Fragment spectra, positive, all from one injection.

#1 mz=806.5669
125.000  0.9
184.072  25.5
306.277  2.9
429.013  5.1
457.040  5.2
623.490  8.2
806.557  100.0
Level 3: PC 38:6 | C46H80NO8P | [M+H]+. Retention time: 8.4 min.

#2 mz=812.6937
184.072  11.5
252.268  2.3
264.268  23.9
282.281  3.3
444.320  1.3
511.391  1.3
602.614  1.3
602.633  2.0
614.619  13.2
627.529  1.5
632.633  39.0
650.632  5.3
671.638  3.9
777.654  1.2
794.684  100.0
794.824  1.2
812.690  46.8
Ion C48H94NO8+, likely [M+H]+ of C48H93NO8; structure open. Retention time: 8.5 min.
Annotated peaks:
  184.072 = C9H12O4+•
  264.268 = C18H34N+
  632.633 = C42H82NO2+
  794.684 = C48H92NO7+ (H2O lost)
  812.690 = C48H94NO8+ precursor

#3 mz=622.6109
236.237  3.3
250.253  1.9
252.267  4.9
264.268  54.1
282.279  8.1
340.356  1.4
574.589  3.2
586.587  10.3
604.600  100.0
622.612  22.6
Fragments are those of a ceramide. Mass fits Cer 18:1;O2/22:0, C40H79NO3, as [M+H]+. Retention time: 8.5 min.
Annotated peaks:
  264.268 = C18H34N+
  282.279 = C18H36NO+
  604.600 = C40H78NO2+ (H2O lost)
  622.612 = C40H80NO3+ precursor

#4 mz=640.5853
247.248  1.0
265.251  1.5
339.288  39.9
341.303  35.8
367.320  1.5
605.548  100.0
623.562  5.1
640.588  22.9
DG 18:0_18:1, C39H74O5, [M+NH4]+; diacylglycerol by its class-specific fragments. Chain lengths come from the fragments; sn-positions and double-bond positions are open. Retention time: 8.5 min.
Annotated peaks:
  339.288 = C21H39O3+
  341.303 = C21H41O3+
  605.548 = C39H73O4+ (H2O + NH3 lost)
  623.562 = C39H75O5+ (NH3 lost)
  640.588 = C39H78NO5+ precursor

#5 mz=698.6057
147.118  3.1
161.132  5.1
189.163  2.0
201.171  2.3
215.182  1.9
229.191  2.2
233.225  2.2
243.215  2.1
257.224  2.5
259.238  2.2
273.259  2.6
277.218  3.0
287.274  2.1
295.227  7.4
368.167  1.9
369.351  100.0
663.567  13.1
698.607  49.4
Ion C45H80NO4+, likely [M+NH4]+ of C45H76O4; structure open. Retention time: 8.6 min.
Annotated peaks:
  161.132 = C12H17+
  295.227 = C18H31O3+
  369.351 = C27H45+
  663.567 = C45H75O3+ (H2O + NH3 lost)
  698.607 = C45H80NO4+ precursor

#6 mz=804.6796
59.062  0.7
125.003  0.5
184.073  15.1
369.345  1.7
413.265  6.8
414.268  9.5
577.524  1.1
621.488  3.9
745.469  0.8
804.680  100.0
Level 3: PC O-38:0 | C46H94NO7P | [M+H]+. Retention time: 8.6 min.
Annotated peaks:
  184.073 = C5H15NO4P+
  413.265 = C19H42O7P+
  621.488 = C34H70O7P+
  804.680 = C46H95NO7P+ precursor

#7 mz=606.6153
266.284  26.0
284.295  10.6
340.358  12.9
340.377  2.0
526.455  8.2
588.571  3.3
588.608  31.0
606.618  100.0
Ion formula C40H80NO2+; adduct and structure open. Retention time: 8.6 min.
Annotated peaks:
  266.284 = C18H36N+
  284.295 = C18H38NO+
  340.358 = C22H46NO+
  588.608 = C40H78NO+ (H2O lost)
  606.618 = C40H80NO2+ precursor

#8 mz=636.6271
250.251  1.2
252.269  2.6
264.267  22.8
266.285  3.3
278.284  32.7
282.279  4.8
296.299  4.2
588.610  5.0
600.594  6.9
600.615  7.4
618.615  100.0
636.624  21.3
Ion C41H82NO3+, likely [M+H]+ of C41H81NO3; structure open. Retention time: 8.7 min.
Annotated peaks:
  264.267 = C18H34N+
  278.284 = C19H36N+
  282.279 = C18H36NO+
  588.610 = C40H78NO+ (CH4O2 lost)
  618.615 = C41H80NO2+ (H2O lost)
  636.624 = C41H82NO3+ precursor

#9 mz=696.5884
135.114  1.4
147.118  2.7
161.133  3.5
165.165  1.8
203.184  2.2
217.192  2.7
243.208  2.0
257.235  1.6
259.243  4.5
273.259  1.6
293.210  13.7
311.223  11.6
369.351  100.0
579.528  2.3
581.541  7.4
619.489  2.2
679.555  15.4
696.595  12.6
Ion C45H78NO4+, likely [M+NH4]+ of C45H74O4; structure open. Retention time: 8.8 min.
Annotated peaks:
  259.243 = C19H31+
  293.210 = C18H29O3+
  311.223 = C18H31O4+
  369.351 = C27H45+
  696.595 = C45H78NO4+ precursor

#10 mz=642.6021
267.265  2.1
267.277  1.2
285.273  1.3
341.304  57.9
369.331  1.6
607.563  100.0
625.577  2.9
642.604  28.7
DG 18:0_18:0, C39H76O5, [M+NH4]+; diacylglycerol by its class-specific fragments. Retention time: 8.9 min.
Annotated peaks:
  341.304 = C21H41O3+
  607.563 = C39H75O4+ (H2O + NH3 lost)
  642.604 = C39H80NO5+ precursor

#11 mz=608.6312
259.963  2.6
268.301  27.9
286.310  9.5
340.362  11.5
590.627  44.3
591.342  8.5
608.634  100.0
Ion C40H82NO2+, likely [M+H]+ of C40H81NO2; structure open. Retention time: 9.0 min.
Annotated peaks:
  268.301 = C18H38N+
  286.310 = C18H40NO+
  590.627 = C40H80NO+ (H2O lost)
  608.634 = C40H82NO2+ precursor
Possible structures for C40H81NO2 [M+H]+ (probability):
  N-[(2S,3R)-3-hydroxyoctadecan-2-yl]docosanamide, CCCCCCCCCCCCCCCCCCCCCC(=O)NC(C)C(O)CCCCCCCCCCCCCCC: 30%
  CCCCCCCCCCCCCCCCCCCCCC(=O)NC(CO)CCCCCCCCCCCCCCCC (in silico): 5%
  other: 65%

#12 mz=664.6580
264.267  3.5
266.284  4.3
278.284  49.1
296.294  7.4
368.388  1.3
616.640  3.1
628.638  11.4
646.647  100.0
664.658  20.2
Ion C43H86NO3+, likely [M+H]+ of C43H85NO3; structure open. Retention time: 9.0 min.
Annotated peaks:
  266.284 = C18H36N+
  278.284 = C19H36N+
  296.294 = C19H38NO+
  628.638 = C43H82NO+ (2 H2O lost)
  646.647 = C43H84NO2+ (H2O lost)
  664.658 = C43H86NO3+ precursor

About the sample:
Study design: Plasma lipidomics of patients with metabolic syndrome across several clinic visits, compared with control subjects. Pooled plasma, experiment pools and lipid standards serve as quality controls.
Sample metadata: run type: pooled QC
Data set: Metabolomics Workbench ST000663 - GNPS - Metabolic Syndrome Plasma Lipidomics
